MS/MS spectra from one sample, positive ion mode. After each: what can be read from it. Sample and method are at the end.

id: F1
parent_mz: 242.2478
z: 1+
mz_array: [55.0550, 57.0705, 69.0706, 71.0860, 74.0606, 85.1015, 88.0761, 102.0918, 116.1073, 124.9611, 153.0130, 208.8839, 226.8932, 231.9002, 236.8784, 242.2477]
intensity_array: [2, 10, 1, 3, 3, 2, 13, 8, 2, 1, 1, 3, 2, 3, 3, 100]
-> C15H32NO+; most likely C15H31NO as [M+H]+. No structure assigned. Class: Fatty Acyls. Retention time: 5.9 min.
Candidates for C15H31NO [M+H]+, with the chance of each: Pentadecanamide, CCCCCCCCCCCCCCC(N)=O 0.44 | something else 0.56
Peaks: 242.2477 = C15H32NO+ (precursor) | 116.1073 = C6H14NO+ | 102.0918 = C5H12NO+ | 88.0761 = C4H10NO+ | 85.1015 = C6H13+ | 74.0606 = C3H8NO+ | 71.0860 = C5H11+ | 69.0706 = C5H9+ | 57.0705 = C4H9+ | 55.0550 = C4H7+

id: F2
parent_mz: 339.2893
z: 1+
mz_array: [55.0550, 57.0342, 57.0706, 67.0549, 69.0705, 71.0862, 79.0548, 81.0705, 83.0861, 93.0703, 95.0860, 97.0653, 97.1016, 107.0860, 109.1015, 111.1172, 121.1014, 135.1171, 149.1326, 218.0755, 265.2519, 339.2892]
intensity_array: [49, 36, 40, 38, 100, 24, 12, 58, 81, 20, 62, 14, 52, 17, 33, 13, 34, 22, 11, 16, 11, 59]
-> The ion is C21H39O3+. Class: Glycerolipids. Retention time: 6.0 min.
Peaks: 339.2892 = C21H39O3+ (precursor) | 149.1326 = C11H17+ | 135.1171 = C10H15+ | 121.1014 = C9H13+ | 111.1172 = C8H15+ | 109.1015 = C8H13+ | 107.0860 = C8H11+ | 97.1016 = C7H13+ | 97.0653 = C6H9O+ | 95.0860 = C7H11+ | 93.0703 = C7H9+ | 83.0861 = C6H11+ | 81.0705 = C6H9+ | 79.0548 = C6H7+ | 71.0862 = C5H11+ | 69.0705 = C5H9+ | 67.0549 = C5H7+ | 57.0706 = C4H9+ | 57.0342 = C3H5O+ | 55.0550 = C4H7+

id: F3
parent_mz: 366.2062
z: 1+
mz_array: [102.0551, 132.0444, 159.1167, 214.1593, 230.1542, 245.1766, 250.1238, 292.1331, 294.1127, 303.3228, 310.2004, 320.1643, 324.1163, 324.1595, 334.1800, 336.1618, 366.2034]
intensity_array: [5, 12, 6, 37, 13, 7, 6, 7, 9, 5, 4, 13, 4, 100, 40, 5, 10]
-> The ion is C23H28NO3+. Retention time: 6.0 min.
Candidates for C23H27NO3 [M+H]+, with the chance of each: CON=C(c1ccc(C(=O)O)cc1)c1ccc2c(c1)C(C)(C)CCC2(C)C 0.15 | something else 0.85
Peaks: 366.2034 = C23H28NO3+ (precursor) | 324.1595 = C20H22NO3+ (loss of C3H6) | 294.1127 = C18H16NO3+ (loss of C5H12) | 292.1331 = C19H18NO2+ (loss of C4H10O) | 250.1238 = C17H16NO+ | 230.1542 = C15H20NO+ | 214.1593 = C15H20N+ | 159.1167 = C12H15+ | 132.0444 = C8H6NO+ | 102.0551 = C4H8NO2+

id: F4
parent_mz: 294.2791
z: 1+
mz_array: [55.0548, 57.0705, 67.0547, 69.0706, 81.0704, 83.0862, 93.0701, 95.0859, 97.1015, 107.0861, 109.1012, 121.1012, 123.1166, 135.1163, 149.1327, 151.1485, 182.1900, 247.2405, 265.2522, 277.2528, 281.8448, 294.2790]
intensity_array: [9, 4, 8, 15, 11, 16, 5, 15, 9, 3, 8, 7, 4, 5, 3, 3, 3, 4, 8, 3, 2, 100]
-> The ion is C19H36NO+. Retention time: 6.1 min.
Peaks: 294.2790 = C19H36NO+ (precursor) | 277.2528 = C19H33O+ (loss of NH3) | 182.1900 = C12H24N+ | 151.1485 = C11H19+ | 149.1327 = C11H17+ | 135.1163 = C10H15+ | 123.1166 = C9H15+ | 121.1012 = C9H13+ | 109.1012 = C8H13+ | 107.0861 = C8H11+ | 97.1015 = C7H13+ | 95.0859 = C7H11+ | 93.0701 = C7H9+ | 83.0862 = C6H11+ | 81.0704 = C6H9+ | 69.0706 = C5H9+ | 67.0547 = C5H7+ | 57.0705 = C4H9+ | 55.0548 = C4H7+

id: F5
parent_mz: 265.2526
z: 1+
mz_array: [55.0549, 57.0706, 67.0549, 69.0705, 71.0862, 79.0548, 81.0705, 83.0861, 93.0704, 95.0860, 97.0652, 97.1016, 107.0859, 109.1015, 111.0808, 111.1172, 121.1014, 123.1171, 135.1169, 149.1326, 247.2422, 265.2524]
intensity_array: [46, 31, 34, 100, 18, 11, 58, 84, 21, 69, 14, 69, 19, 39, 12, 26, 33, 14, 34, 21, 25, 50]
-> The ion is C18H33O+. Class: Fatty Acyls. Retention time: 6.1 min.
Peaks: 265.2524 = C18H33O+ (precursor) | 247.2422 = C18H31+ (loss of H2O) | 149.1326 = C11H17+ | 135.1169 = C10H15+ | 123.1171 = C9H15+ | 121.1014 = C9H13+ | 111.1172 = C8H15+ | 111.0808 = C7H11O+ | 109.1015 = C8H13+ | 107.0859 = C8H11+ | 97.1016 = C7H13+ | 97.0652 = C6H9O+ | 95.0860 = C7H11+ | 93.0704 = C7H9+ | 83.0861 = C6H11+ | 81.0705 = C6H9+ | 79.0548 = C6H7+ | 71.0862 = C5H11+ | 69.0705 = C5H9+ | 67.0549 = C5H7+ | 57.0706 = C4H9+ | 55.0549 = C4H7+

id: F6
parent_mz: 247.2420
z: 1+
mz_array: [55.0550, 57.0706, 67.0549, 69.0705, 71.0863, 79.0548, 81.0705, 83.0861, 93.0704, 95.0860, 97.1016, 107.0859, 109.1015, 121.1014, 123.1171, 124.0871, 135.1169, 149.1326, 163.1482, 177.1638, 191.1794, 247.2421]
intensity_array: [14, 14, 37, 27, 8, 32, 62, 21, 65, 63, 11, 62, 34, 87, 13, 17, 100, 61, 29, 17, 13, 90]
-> The ion is C18H31+. May be an in-source fragment of F5. Retention time: 6.1 min.
Peaks: 247.2421 = C18H31+ (precursor) | 191.1794 = C14H23+ (loss of C4H8) | 177.1638 = C13H21+ (loss of C5H10) | 163.1482 = C12H19+ (loss of C6H12) | 149.1326 = C11H17+ (loss of C7H14) | 135.1169 = C10H15+ | 123.1171 = C9H15+ | 121.1014 = C9H13+ | 109.1015 = C8H13+ | 107.0859 = C8H11+ | 97.1016 = C7H13+ | 95.0860 = C7H11+ | 93.0704 = C7H9+ | 83.0861 = C6H11+ | 81.0705 = C6H9+ | 79.0548 = C6H7+ | 71.0863 = C5H11+ | 69.0705 = C5H9+ | 67.0549 = C5H7+ | 57.0706 = C4H9+ | 55.0550 = C4H7+

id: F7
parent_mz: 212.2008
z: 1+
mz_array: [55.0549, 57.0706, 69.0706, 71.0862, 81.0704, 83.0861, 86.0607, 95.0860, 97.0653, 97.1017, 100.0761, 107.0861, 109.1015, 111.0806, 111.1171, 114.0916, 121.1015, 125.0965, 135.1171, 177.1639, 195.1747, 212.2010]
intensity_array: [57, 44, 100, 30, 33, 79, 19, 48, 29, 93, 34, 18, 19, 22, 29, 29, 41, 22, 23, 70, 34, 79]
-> The ion is C13H26NO+. Retention time: 6.1 min.
Peaks: 212.2010 = C13H26NO+ (precursor) | 195.1747 = C13H23O+ (loss of NH3) | 177.1639 = C13H21+ (loss of H2O + NH3) | 135.1171 = C10H15+ (loss of C3H11NO) | 125.0965 = C8H13O+ (loss of C5H13N) | 114.0916 = C6H12NO+ (loss of C7H14) | 111.1171 = C8H15+ | 111.0806 = C7H11O+ | 109.1015 = C8H13+ | 107.0861 = C8H11+ | 100.0761 = C5H10NO+ | 97.1017 = C7H13+ | 97.0653 = C6H9O+ | 95.0860 = C7H11+ | 86.0607 = C4H8NO+ | 83.0861 = C6H11+ | 81.0704 = C6H9+ | 71.0862 = C5H11+ | 69.0706 = C5H9+ | 57.0706 = C4H9+ | 55.0549 = C4H7+

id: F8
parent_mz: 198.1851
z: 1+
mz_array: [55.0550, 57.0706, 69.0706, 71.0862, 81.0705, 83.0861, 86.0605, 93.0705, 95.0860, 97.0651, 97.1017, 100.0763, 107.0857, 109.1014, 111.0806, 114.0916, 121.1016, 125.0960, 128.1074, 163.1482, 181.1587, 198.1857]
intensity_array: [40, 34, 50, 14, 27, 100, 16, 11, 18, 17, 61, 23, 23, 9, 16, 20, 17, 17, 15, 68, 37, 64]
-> The ion is C12H24NO+. Retention time: 6.1 min.
Peaks: 198.1857 = C12H24NO+ (precursor) | 181.1587 = C12H21O+ (loss of NH3) | 163.1482 = C12H19+ (loss of H2O + NH3) | 128.1074 = C7H14NO+ (loss of C5H10) | 125.0960 = C8H13O+ (loss of C4H11N) | 121.1016 = C9H13+ (loss of C3H11NO) | 114.0916 = C6H12NO+ (loss of C6H12) | 111.0806 = C7H11O+ (loss of C5H13N) | 109.1014 = C8H13+ (loss of C4H11NO) | 107.0857 = C8H11+ (loss of C4H13NO) | 100.0763 = C5H10NO+ (loss of C7H14) | 97.1017 = C7H13+ | 97.0651 = C6H9O+ | 95.0860 = C7H11+ | 93.0705 = C7H9+ | 86.0605 = C4H8NO+ | 83.0861 = C6H11+ | 81.0705 = C6H9+ | 71.0862 = C5H11+ | 69.0706 = C5H9+ | 57.0706 = C4H9+ | 55.0550 = C4H7+

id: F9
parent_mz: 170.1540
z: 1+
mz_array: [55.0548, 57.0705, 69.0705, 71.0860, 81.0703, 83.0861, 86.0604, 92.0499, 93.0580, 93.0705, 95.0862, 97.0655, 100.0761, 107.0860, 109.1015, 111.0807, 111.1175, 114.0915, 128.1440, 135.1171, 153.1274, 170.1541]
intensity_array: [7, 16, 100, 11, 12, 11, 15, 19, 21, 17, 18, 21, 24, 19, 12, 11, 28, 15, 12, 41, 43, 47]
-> The ion is C10H20NO+. Retention time: 6.1 min.
Peaks: 170.1541 = C10H20NO+ (precursor) | 153.1274 = C10H17O+ (loss of NH3) | 135.1171 = C10H15+ (loss of H2O + NH3) | 128.1440 = C8H18N+ (loss of C2H2O) | 114.0915 = C6H12NO+ (loss of C4H8) | 111.1175 = C8H15+ (loss of C2H5NO) | 111.0807 = C7H11O+ (loss of C3H9N) | 109.1015 = C8H13+ (loss of C2H7NO) | 107.0860 = C8H11+ (loss of C2H9NO) | 100.0761 = C5H10NO+ (loss of C5H10) | 97.0655 = C6H9O+ (loss of C4H11N) | 95.0862 = C7H11+ (loss of C3H9NO) | 93.0705 = C7H9+ (loss of C3H11NO) | 86.0604 = C4H8NO+ (loss of C6H12) | 83.0861 = C6H11+ (loss of C4H9NO) | 81.0703 = C6H9+ (loss of C4H11NO) | 71.0860 = C5H11+ (loss of C5H9NO) | 69.0705 = C5H9+ | 57.0705 = C4H9+ | 55.0548 = C4H7+

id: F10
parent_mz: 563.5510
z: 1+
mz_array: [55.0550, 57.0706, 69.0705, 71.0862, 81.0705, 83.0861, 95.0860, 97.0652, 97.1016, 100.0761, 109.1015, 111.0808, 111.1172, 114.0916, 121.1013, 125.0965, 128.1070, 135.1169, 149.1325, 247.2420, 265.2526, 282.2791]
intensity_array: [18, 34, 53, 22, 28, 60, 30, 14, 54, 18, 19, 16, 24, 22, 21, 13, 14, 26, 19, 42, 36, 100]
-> The ion is C36H71N2O2+. Class: Fatty Acyls. Retention time: 6.1 min.
Peaks: 282.2791 = C18H36NO+ | 265.2526 = C18H33O+ | 247.2420 = C18H31+ | 149.1325 = C11H17+ | 135.1169 = C10H15+ | 128.1070 = C7H14NO+ | 125.0965 = C8H13O+ | 121.1013 = C9H13+ | 114.0916 = C6H12NO+ | 111.1172 = C8H15+ | 111.0808 = C7H11O+ | 109.1015 = C8H13+ | 100.0761 = C5H10NO+ | 97.1016 = C7H13+ | 97.0652 = C6H9O+ | 95.0860 = C7H11+ | 83.0861 = C6H11+ | 81.0705 = C6H9+ | 71.0862 = C5H11+ | 69.0705 = C5H9+ | 57.0706 = C4H9+ | 55.0550 = C4H7+

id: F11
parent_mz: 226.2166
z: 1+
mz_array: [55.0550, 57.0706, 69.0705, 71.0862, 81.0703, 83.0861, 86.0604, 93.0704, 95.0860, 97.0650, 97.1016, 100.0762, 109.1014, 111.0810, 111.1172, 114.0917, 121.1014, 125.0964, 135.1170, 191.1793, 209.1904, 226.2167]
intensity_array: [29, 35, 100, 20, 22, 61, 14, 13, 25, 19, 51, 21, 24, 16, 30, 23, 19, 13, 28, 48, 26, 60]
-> The ion is C14H28NO+. Class: Fatty Acyls. Retention time: 6.2 min.
Peaks: 226.2167 = C14H28NO+ (precursor) | 209.1904 = C14H25O+ (loss of NH3) | 191.1793 = C14H23+ (loss of H2O + NH3) | 125.0964 = C8H13O+ | 121.1014 = C9H13+ | 114.0917 = C6H12NO+ | 111.1172 = C8H15+ | 111.0810 = C7H11O+ | 109.1014 = C8H13+ | 100.0762 = C5H10NO+ | 97.1016 = C7H13+ | 97.0650 = C6H9O+ | 95.0860 = C7H11+ | 93.0704 = C7H9+ | 86.0604 = C4H8NO+ | 83.0861 = C6H11+ | 81.0703 = C6H9+ | 71.0862 = C5H11+ | 69.0705 = C5H9+ | 57.0706 = C4H9+ | 55.0550 = C4H7+

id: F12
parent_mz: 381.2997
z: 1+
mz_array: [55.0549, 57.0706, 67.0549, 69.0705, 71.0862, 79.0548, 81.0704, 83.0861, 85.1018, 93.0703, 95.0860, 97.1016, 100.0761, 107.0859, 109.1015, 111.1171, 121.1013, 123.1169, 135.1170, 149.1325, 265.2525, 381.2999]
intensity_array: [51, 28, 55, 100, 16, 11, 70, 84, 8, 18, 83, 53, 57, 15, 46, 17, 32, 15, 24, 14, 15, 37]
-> The ion is C23H41O4+. Class: Glycerolipids. Retention time: 6.2 min.
Peaks: 381.2999 = C23H41O4+ (precursor) | 265.2525 = C18H33O+ | 149.1325 = C11H17+ | 135.1170 = C10H15+ | 123.1169 = C9H15+ | 121.1013 = C9H13+ | 111.1171 = C8H15+ | 109.1015 = C8H13+ | 107.0859 = C8H11+ | 97.1016 = C7H13+ | 95.0860 = C7H11+ | 93.0703 = C7H9+ | 85.1018 = C6H13+ | 83.0861 = C6H11+ | 81.0704 = C6H9+ | 79.0548 = C6H7+ | 71.0862 = C5H11+ | 69.0705 = C5H9+ | 67.0549 = C5H7+ | 57.0706 = C4H9+ | 55.0549 = C4H7+

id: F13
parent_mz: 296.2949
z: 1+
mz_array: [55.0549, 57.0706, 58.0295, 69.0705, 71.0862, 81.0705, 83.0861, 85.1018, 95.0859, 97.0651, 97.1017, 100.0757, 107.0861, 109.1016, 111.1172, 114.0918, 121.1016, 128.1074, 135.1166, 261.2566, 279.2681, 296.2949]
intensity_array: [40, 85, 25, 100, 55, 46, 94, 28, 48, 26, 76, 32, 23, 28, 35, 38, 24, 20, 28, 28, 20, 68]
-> The ion is C19H38NO+. Class: Fatty Acyls. Retention time: 6.2 min.
Peaks: 296.2949 = C19H38NO+ (precursor) | 135.1166 = C10H15+ | 128.1074 = C7H14NO+ | 121.1016 = C9H13+ | 114.0918 = C6H12NO+ | 111.1172 = C8H15+ | 109.1016 = C8H13+ | 107.0861 = C8H11+ | 100.0757 = C5H10NO+ | 97.1017 = C7H13+ | 97.0651 = C6H9O+ | 95.0859 = C7H11+ | 85.1018 = C6H13+ | 83.0861 = C6H11+ | 81.0705 = C6H9+ | 71.0862 = C5H11+ | 69.0705 = C5H9+ | 58.0295 = C2H4NO+ | 57.0706 = C4H9+ | 55.0549 = C4H7+

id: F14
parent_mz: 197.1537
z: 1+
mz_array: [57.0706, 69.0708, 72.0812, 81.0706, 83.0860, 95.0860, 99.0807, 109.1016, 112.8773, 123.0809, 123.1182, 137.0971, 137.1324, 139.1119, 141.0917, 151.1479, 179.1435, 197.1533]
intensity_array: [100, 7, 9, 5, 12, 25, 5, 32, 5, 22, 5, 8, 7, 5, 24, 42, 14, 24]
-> C12H21O2+; most likely C12H20O2 as [M+H]+. No structure assigned. Retention time: 6.3 min.
Candidates for C12H20O2 [M+H]+, with the chance of each: 3,4,5-Trimethyl-5-pentyl-5H-furan-2-one, CCCCCC1(C)OC(=O)C(C)=C1C 0.05 | 5-(2,2-dimethylpropyl)-2,2,4-trimethylfuran-3-one, CC1=C(CC(C)(C)C)OC(C)(C)C1=O 0.04 | 2,4-ditert-butyl-2H-furan-5-one, CC(C)(C)C1=CC(C(C)(C)C)OC1=O 0.03 | 2,3-ditert-butyl-2H-furan-5-one, CC(C)(C)C1=CC(=O)OC1C(C)(C)C 0.03 | something else 0.85
Peaks: 197.1533 = C12H21O2+ (precursor) | 179.1435 = C12H19O+ (loss of H2O) | 151.1479 = C11H19+ (loss of CH2O2) | 141.0917 = C8H13O2+ (loss of C4H8) | 139.1119 = C9H15O+ (loss of C3H6O) | 137.1324 = C10H17+ (loss of C2H4O2) | 137.0971 = C9H13O+ (loss of C3H8O) | 123.0809 = C8H11O+ (loss of C4H10O) | 109.1016 = C8H13+ (loss of C4H8O2) | 99.0807 = C6H11O+ (loss of C6H10O) | 95.0860 = C7H11+ | 83.0860 = C6H11+ | 81.0706 = C6H9+ | 69.0708 = C5H9+ | 57.0706 = C4H9+

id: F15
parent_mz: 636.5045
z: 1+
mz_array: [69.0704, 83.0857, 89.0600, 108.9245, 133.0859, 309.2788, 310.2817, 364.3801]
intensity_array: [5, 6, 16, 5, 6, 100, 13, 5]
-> C34H70NO9+; most likely C34H66O9 as [M+NH4]+. No structure assigned. Retention time: 6.3 min.
Candidates for C34H66O9 [M+NH4]+, with the chance of each: CCCCCCCCC=CCCCCCCCC(=O)OCCOCCOCCOCCOCCOCCOCCOCC (in silico) 0.20 | something else 0.80
Peaks: 309.2788 = C20H37O2+ | 83.0857 = C6H11+ | 69.0704 = C5H9+

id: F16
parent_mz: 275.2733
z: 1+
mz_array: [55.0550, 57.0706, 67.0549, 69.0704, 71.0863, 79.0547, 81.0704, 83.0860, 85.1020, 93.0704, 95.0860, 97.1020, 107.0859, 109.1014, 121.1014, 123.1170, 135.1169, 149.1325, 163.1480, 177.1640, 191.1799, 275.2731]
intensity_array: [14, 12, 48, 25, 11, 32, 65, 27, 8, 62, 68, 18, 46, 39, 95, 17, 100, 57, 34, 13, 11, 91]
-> The ion is C20H35+. Retention time: 6.3 min.
Peaks: 275.2731 = C20H35+ (precursor) | 191.1799 = C14H23+ (loss of C6H12) | 177.1640 = C13H21+ (loss of C7H14) | 163.1480 = C12H19+ | 149.1325 = C11H17+ | 135.1169 = C10H15+ | 123.1170 = C9H15+ | 121.1014 = C9H13+ | 109.1014 = C8H13+ | 107.0859 = C8H11+ | 97.1020 = C7H13+ | 95.0860 = C7H11+ | 93.0704 = C7H9+ | 85.1020 = C6H13+ | 83.0860 = C6H11+ | 81.0704 = C6H9+ | 79.0547 = C6H7+ | 71.0863 = C5H11+ | 69.0704 = C5H9+ | 67.0549 = C5H7+ | 57.0706 = C4H9+ | 55.0550 = C4H7+

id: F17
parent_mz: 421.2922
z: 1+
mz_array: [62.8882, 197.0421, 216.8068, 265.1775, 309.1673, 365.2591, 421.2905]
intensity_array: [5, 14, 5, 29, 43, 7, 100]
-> Unassigned. Retention time: 6.3 min.

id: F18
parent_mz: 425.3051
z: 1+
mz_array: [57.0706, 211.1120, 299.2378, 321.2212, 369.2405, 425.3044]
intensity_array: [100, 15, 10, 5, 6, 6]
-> The ion is C28H41O3+. Retention time: 6.4 min.
Peaks: 425.3044 = C28H41O3+ (precursor) | 299.2378 = C21H31O+ | 211.1120 = C15H15O+ | 57.0706 = C4H9+

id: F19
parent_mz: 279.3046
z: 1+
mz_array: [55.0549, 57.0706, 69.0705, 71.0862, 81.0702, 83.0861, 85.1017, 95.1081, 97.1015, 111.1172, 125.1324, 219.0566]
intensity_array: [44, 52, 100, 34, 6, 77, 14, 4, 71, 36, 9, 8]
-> The ion is C20H39+. Retention time: 6.4 min.
Peaks: 125.1324 = C9H17+ | 111.1172 = C8H15+ | 97.1015 = C7H13+ | 85.1017 = C6H13+ | 83.0861 = C6H11+ | 81.0702 = C6H9+ | 71.0862 = C5H11+ | 69.0705 = C5H9+ | 57.0706 = C4H9+ | 55.0549 = C4H7+

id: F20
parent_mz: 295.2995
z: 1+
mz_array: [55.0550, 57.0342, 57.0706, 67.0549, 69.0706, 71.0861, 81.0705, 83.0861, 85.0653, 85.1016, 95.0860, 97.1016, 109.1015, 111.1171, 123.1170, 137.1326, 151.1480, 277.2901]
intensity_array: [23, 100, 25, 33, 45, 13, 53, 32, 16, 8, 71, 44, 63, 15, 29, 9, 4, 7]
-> The ion is C20H39O+. Retention time: 6.4 min.
Peaks: 277.2901 = C20H37+ (loss of H2O) | 151.1480 = C11H19+ | 137.1326 = C10H17+ | 123.1170 = C9H15+ | 111.1171 = C8H15+ | 109.1015 = C8H13+ | 97.1016 = C7H13+ | 95.0860 = C7H11+ | 85.1016 = C6H13+ | 85.0653 = C5H9O+ | 83.0861 = C6H11+ | 81.0705 = C6H9+ | 71.0861 = C5H11+ | 69.0706 = C5H9+ | 67.0549 = C5H7+ | 57.0706 = C4H9+ | 57.0342 = C3H5O+ | 55.0550 = C4H7+

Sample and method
Listed for the study as a whole: Botrytis cinerea, Bacillus subtilis
Mass spectrometer: Q Exactive HF
This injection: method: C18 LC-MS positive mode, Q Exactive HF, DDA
Title: Botrytis-Bacillus - Interaction
Keywords: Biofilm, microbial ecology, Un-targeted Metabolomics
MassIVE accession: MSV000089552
